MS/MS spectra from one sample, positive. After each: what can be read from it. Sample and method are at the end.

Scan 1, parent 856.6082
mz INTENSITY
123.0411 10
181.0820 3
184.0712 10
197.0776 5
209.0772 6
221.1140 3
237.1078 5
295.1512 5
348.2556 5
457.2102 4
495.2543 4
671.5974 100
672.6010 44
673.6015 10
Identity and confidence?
Fragments are those of a phosphatidylserine. Mass fits PS 41:3, C47H86NO10P, as [M+H]+. Only the total of carbons and double bonds is known. It comes off at 9.2 min.
Peak formulas, by exact mass: m/z 671.5974 C44H79O4+; m/z 348.2556 C21H34NO3+

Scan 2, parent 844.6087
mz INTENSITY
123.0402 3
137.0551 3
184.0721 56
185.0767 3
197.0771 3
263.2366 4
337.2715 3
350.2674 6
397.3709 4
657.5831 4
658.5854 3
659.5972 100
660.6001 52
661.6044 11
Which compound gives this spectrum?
[M+H]+ of PS 40:2, C46H86NO10P (rule-based lipid annotation). Sum composition; the individual chains are not resolved. It comes off at 9.7 min.
Peak formulas, by exact mass: m/z 660.6001 C39H83NO4P+; m/z 659.5972 C43H79O4+; m/z 350.2674 C21H36NO3+

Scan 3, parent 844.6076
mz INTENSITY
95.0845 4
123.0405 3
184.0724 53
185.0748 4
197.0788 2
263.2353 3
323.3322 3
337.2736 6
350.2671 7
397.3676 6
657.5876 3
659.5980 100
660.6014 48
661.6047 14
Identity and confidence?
PS 40:2, C46H86NO10P, [M+H]+; phosphatidylserine by its class-specific fragments. It comes off at 9.8 min.
Peak formulas, by exact mass: m/z 659.5980 C43H79O4+; m/z 397.3676 C25H49O3+; m/z 350.2671 C21H36NO3+; m/z 337.2736 C21H37O3+

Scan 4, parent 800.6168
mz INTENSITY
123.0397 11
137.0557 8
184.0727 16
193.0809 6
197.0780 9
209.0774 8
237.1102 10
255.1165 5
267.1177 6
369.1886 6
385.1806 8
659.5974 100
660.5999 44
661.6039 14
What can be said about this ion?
Ion formula C45H87NO8P+; adduct and structure open. Class: Glycerophospholipids. It comes off at 9.9 min.
Peak formulas, by exact mass: m/z 659.5974 C43H79O4+; m/z 255.1165 C20H15+; m/z 184.0727 C5H15NO4P+

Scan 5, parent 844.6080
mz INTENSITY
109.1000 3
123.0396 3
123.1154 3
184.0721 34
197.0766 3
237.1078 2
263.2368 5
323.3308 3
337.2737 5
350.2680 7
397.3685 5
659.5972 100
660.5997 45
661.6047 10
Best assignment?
PS 40:2, C46H86NO10P, [M+H]+; phosphatidylserine by its class-specific fragments. Sum composition; the individual chains are not resolved. It comes off at 10.3 min.
Peak formulas, by exact mass: m/z 659.5972 C43H79O4+; m/z 397.3685 C25H49O3+; m/z 350.2680 C21H36NO3+; m/z 337.2737 C21H37O3+; m/z 263.2368 C18H31O+

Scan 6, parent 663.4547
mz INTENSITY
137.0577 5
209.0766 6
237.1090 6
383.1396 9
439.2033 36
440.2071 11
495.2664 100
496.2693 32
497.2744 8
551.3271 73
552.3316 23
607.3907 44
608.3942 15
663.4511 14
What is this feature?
[M+H]+, C42H63O4P, c1cc(C(C)(C)C)cc(C(C)(C)C)c1OP(=O)(Oc1ccc(C(C)(C)C)cc1C(C)(C)C)Oc1ccc(C(C)(C)C)cc1C(C)(C)C, Tris(2,4-di-tert-butylphenyl)phosphate [level 2]. Class: Organic acids and derivatives > Organic phosphoric acids and derivatives. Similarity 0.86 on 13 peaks. It comes off at 11.5 min.
Peak formulas, by exact mass: m/z 663.4511 C42H64O4P+ precursor; m/z 607.3907 C38H56O4P+ (C4H8 lost); m/z 551.3271 C34H48O4P+; m/z 495.2664 C30H40O4P+; m/z 439.2033 C26H32O4P+; m/z 383.1396 C22H24O4P+

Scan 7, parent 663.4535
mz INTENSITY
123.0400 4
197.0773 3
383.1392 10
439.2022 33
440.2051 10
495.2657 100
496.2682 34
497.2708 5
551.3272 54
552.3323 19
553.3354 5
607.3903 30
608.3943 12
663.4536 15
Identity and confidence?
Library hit: Tris(2,4-di-tert-butylphenyl)phosphate; C42H63O4P; [M+H]+; CC(C)(C)c1ccc(OP(=O)(Oc2ccc(C(C)(C)C)cc2C(C)(C)C)Oc2ccc(C(C)(C)C)cc2C(C)(C)C)c(C(C)(C)C)c1. Class: Organic acids and derivatives / Organic phosphoric acids and derivatives. It comes off at 11.5 min.
Peak formulas, by exact mass: m/z 663.4536 C42H64O4P+ precursor; m/z 607.3903 C38H56O4P+ (C4H8 lost); m/z 551.3272 C34H48O4P+; m/z 495.2657 C30H40O4P+; m/z 439.2022 C26H32O4P+; m/z 383.1392 C22H24O4P+

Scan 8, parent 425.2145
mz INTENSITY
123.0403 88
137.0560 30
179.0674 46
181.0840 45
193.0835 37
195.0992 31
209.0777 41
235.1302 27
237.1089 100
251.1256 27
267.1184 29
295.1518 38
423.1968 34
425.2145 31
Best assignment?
Ion C20H34NaO8+, likely [M+Na]+ of C20H34O8; structure open. It comes off at 12.9 min.
Peak formulas, by exact mass: m/z 425.2145 C20H34NaO8+ precursor; m/z 251.1256 C12H20NaO4+

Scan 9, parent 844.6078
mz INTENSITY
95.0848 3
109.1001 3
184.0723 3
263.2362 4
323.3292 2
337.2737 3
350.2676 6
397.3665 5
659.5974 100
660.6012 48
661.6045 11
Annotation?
Lipid: PS 40:2 (C46H86NO10P, [M+H]+). Sum composition; the individual chains are not resolved. It comes off at 13.1 min.
Peak formulas, by exact mass: m/z 659.5974 C43H79O4+; m/z 397.3665 C25H49O3+; m/z 350.2676 C21H36NO3+

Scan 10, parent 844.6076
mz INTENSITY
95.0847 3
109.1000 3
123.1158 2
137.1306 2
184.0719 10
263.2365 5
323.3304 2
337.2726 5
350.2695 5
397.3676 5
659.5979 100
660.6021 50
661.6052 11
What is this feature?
phosphatidylserine; PS 40:2; C46H86NO10P; [M+H]+. Only the total of carbons and double bonds is known. It comes off at 13.1 min.
Peak formulas, by exact mass: m/z 660.6021 C39H83NO4P+; m/z 659.5979 C43H79O4+; m/z 397.3676 C25H49O3+; m/z 350.2695 C21H36NO3+; m/z 337.2726 C21H37O3+; m/z 263.2365 C18H31O+

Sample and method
Source given for the study: Homo sapiens
MS platform: maXis
Sample metadata: material: wine.white; method: C18 RP-UHPLC, positive polarity, Bruker maXis Impact; extract: ethanol
Title: CIAO C18-LC-MS/MS Positive Polarity
Keywords: fecal, plasma, food
Accession: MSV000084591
